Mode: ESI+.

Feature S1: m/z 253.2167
strong (>30%): 57.071 [C4H9+] 69.071 [C5H9+] 81.071 [C6H9+] 83.086 [C6H11+] 95.086 [C7H11+] 97.102 [C7H13+] 107.086 [C8H11+] 109.102 [C8H13+] 121.102 [C9H13+] 123.081 [C8H11O+] 123.117 [C9H15+] 133.102 [C10H13+] 135.117 [C10H15+] 161.133 175.149 [C13H19+ (C3H10O2 lost)] 193.123 217.160 235.170
ID: Composition C16H29O2+; not identified further. Estimated probability 1.00. Retention time: 1004 s.

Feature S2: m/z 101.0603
strong (>30%): 55.055 [C4H7+ (CH2O2 lost)] 83.050 [C5H7O+ (H2O lost)] 101.060 [C5H9O2+ (precursor)]
medium (5-30%): 59.050 [C3H7O+ (C2H2O lost)]
weak (<5%): 60.045
ID: Level 3: related to the [M+H]+ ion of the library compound, Cc1cc(O)c(C)o1, with -C (-12.0000 Da). (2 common, 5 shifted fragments) That gives C5H8O2 ([M+H]+). The link is tentative. Retention time: 997 s.

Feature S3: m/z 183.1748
strong (>30%): 69.071 [C5H9+] 123.117 [C9H15+ (C3H8O lost)]
medium (5-30%): 57.035 [C3H5O+] 81.071 [C6H9+] 83.086 [C6H11+] 85.066 [C5H9O+ (C7H14 lost)] 95.086 [C7H11+ (C5H12O lost)] 107.086 109.065 109.102 [C8H13+ (C4H10O lost)] 121.102 [C9H13+ (C3H10O lost)] 123.081 127.076 137.133 [C10H17+ (C2H6O lost)] 147.117 165.128 165.164 [C12H21+ (H2O lost)] 183.175 [C12H23O+ (precursor)]
ID: Composition C12H23O+; not identified further. Estimated probability 1.00. Retention time: 998 s.

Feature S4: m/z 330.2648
strong (>30%): 67.055 [C5H7+] 69.071 [C5H9+] 71.050 [C4H7O+] 81.071 [C6H9+] 83.086 [C6H11+] 93.071 [C7H9+] 95.086 [C7H11+] 107.086 [C8H11+] 109.102 [C8H13+] 119.086 [C9H11+] 121.102 [C9H13+] 123.081 [C8H11O+] 133.102 [C10H13+] 135.117 [C10H15+] 147.117 [C11H15+] 149.133 [C11H17+] 173.133 [C13H17+] 277.217 [C18H29O2+ (2 H2O + NH3 lost)]
ID: Composition C18H36NO4+; not identified further. Estimated probability 1.00. Retention time: 1008 s.

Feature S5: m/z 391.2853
strong (>30%): 355.264 [C24H35O2+ (2 H2O lost)]
medium (5-30%): 81.071 [C6H9+] 95.086 [C7H11+] 107.086 [C8H11+] 133.102 [C10H13+] 145.102 [C11H13+] 147.117 [C11H15+] 149.024 [C8H5O3+] 159.117 [C12H15+] 161.133 [C12H17+] 199.149 [C15H19+] 213.165 [C16H21+] 215.180 [C16H23+] 227.180 [C17H23+] 241.196 [C18H25+] 319.243 [C24H31+ (H8O4 lost)] 337.254 [C24H33O+ (3 H2O lost)] 373.275 [C24H37O3+ (H2O lost)]
ID: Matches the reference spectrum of cholic acid. Formula C24H40O5, ion [M+H-H2O]+, structure CC(CCC(=O)O)C1CCC2C3C(O)CC4CC(O)CCC4(C)C3CC(O)C12C. Could also be 1,3,12-Trihydroxycholan-24-oic acid (CC(CCC(=O)O)C1CCC2C3CCC4CC(O)CC(O)C4(C)C3CC(O)C12C). Class: Lipids and lipid-like molecules / Steroids and steroid derivatives. Retention time: 996 s.

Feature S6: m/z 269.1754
strong (>30%): 67.055 [C5H7+] 69.071 [C5H9+] 81.071 [C6H9+] 83.086 [C6H11+] 93.071 [C7H9+] 95.086 [C7H11+] 97.102 [C7H13+] 107.086 [C8H11+] 109.102 [C8H13+] 113.097 [C7H13O+] 121.102 [C9H13+] 123.117 [C9H15+] 135.117 [C10H15+] 205.196 215.180 233.155 [C15H21O2+ (2 H2O lost)] 233.191 251.202
ID: Likely formula C15H24O4 ([M+H]+, ion C15H25O4+). Estimated probability 0.72. Retention time: 999 s.

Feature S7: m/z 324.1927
strong (>30%): 193.098 [C10H13N2O2+] 278.187 [C15H24N3O2+ (CH2O2 lost)] 324.193 [C16H26N3O4+ (precursor)]
medium (5-30%): 165.103 [C9H13N2O+] 306.182 [C16H24N3O3+ (H2O lost)]
weak (<5%): 167.119 211.109 [C10H15N2O3+] 279.192
ID: Likely formula C16H25N3O4 ([M+H]+, ion C16H26N3O4+). Class: Carboxylic acids and derivatives. Estimated probability 0.98. Retention time: 999 s.

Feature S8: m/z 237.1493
strong (>30%): 81.071 [C6H9+] 95.086 [C7H11+] 107.086 [C8H11+] 109.102 [C8H13+] 121.102 [C9H13+] 123.117 [C9H15+] 159.117 [C12H15+ (C2H6O3 lost)] 177.128 [C12H17O+ (C2H4O2 lost)] 177.165 179.107 [C11H15O2+ (C3H6O lost)] 191.144 [C13H19O+ (CH2O2 lost)] 219.139 [C14H19O2+ (H2O lost)] 237.149 [C14H21O3+ (precursor)]
medium (5-30%): 123.081 [C8H11O+] 125.097 [C8H13O+] 135.117 [C10H15+] 163.112 [C11H15O+ (C3H6O2 lost)] 219.174
ID: Composition C14H21O3+; not identified further. Estimated probability 0.99. Retention time: 1003 s.

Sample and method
Species: Mus musculus
MS platform: Q-Exactive
Study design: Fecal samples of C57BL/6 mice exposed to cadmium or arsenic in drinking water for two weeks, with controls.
Time: 2 weeks exposure
Method: nanoLC Q-Exactive positive DDA
Medium: drinking water
Strain: C57BL/6
Material: feces
Dataset: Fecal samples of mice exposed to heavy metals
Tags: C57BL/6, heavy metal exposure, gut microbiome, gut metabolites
